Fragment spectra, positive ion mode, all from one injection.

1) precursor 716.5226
(109.1049 | 5)
(121.0972 | 8)
(163.1444 | 4)
(184.0739 | 7)
(215.8064 | 4)
(217.1313 | 4)
(237.2198 | 7) (C16H29O+)
(265.2527 | 11) (C18H33O+)
(269.1062 | 7)
(280.2627 | 6) (C18H34NO+)
(307.0858 | 10)
(308.2922 | 7) (C20H38NO+)
(339.2892 | 5) (C21H39O3+)
(348.1617 | 4)
(441.2972 | 5) (C21H46O7P+)
(452.2754 | 4) (C21H43NO7P+)
(575.2926 | 4)
(575.5045 | 100) (C37H67O4+)
(576.5074 | 59) (C33H71NO4P+)
(577.5158 | 8) (C37H69O4+)
(579.5007 | 4) (C36H67O5+)
(713.5784 | 5)
Call: Ion formula C39H75NO8P+; adduct and structure open. (p = 0.99). Retention time: 10.5 min.

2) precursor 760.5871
(109.1218 | 11)
(164.9271 | 9)
(184.0723 | 100) (C5H15NO4P+)
(185.0770 | 12)
(245.2364 | 9)
(281.1267 | 8)
(284.8888 | 8)
(306.8846 | 11)
(343.2250 | 9)
(343.3207 | 11) (C21H43O3+)
(349.2391 | 8)
(359.2468 | 8)
(364.3625 | 8)
(366.2725 | 9)
(384.2043 | 9)
(389.2156 | 8)
(419.3127 | 13)
(525.1642 | 8)
(561.3483 | 8)
(662.6144 | 10)
(747.0557 | 8)
(760.5870 | 12) (precursor)
Call: Lipid: PC 34:1 (C42H82NO8P, [M+H]+). Retention time: 7.8 min.

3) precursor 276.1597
(91.0525 | 8)
(93.0551 | 8) (C3H9O3+)
(129.0643 | 8)
(146.0596 | 17) (C9H8NO+)
(147.0672 | 24) (C9H9NO+•)
(149.0187 | 13)
(158.0662 | 11)
(160.0342 | 9)
(169.9218 | 8)
(172.0819 | 8)
(174.0536 | 14) (C10H8NO2+)
(174.9675 | 9)
(175.0614 | 100) (C10H9NO2+•)
(176.0659 | 31)
(178.0468 | 9)
(188.0696 | 23) (C11H10NO2+ loss of C5H12O)
(189.0744 | 19)
(202.0818 | 11)
(216.1020 | 9) (C13H14NO2+ loss of C3H8O)
(260.1202 | 19)
(274.1794 | 43)
(276.1569 | 25) (precursor)
Call: Likely formula C16H21NO3 ([M+H]+, ion C16H22NO3+). (p = 0.92). Retention time: 6.8 min.

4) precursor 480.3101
(81.0670 | 5)
(95.0800 | 6)
(97.1003 | 6) (C7H13+)
(98.9848 | 12) (H4O4P+)
(107.0860 | 11) (C8H11+)
(109.0616 | 5)
(111.1181 | 6)
(119.0955 | 5)
(137.0804 | 6) (C5H13O4+)
(147.1189 | 5)
(155.0069 | 14)
(197.0758 | 6)
(209.1314 | 6)
(216.0629 | 6) (C5H15NO6P+)
(219.1724 | 5) (C15H23O+)
(265.2510 | 7) (C18H33O+)
(308.2945 | 22) (C20H38NO+)
(309.2999 | 11)
(321.2852 | 7)
(337.9498 | 6)
(339.2891 | 100) (C21H39O3+)
(340.2935 | 22)
Call: [M+H]+ of LPE 18:1, C23H46NO7P (rule-based lipid annotation). Double-bond position and branching are not determined. Retention time: 6.9 min.

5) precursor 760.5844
(145.0810 | 9)
(164.9261 | 7)
(171.2171 | 7)
(184.0735 | 100) (C5H15NO4P+)
(281.1761 | 8) (C16H25O4+)
(282.2805 | 13) (C18H36NO+)
(304.2627 | 12) (C20H34NO+)
(321.2353 | 13)
(352.2463 | 8) (C20H34NO4+)
(357.2557 | 8)
(361.1852 | 8)
(362.1870 | 9)
(372.1701 | 8)
(423.3153 | 8)
(446.1794 | 8)
(457.2225 | 8)
(458.2729 | 9)
(462.2859 | 9)
(473.4605 | 8)
(486.2884 | 8)
(529.1244 | 7)
(541.3372 | 12)
Call: PC 34:1, C42H82NO8P, [M+H]+; phosphatidylcholine by its class-specific fragments. Retention time: 7.9 min.

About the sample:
Sample origin: Pseudomonas aeruginosa
Acquired on: maXis
This injection: treatment: bicarbonate; strain: PA14
Dataset: Bicarbonate and Pseudomonas 3D
Accession: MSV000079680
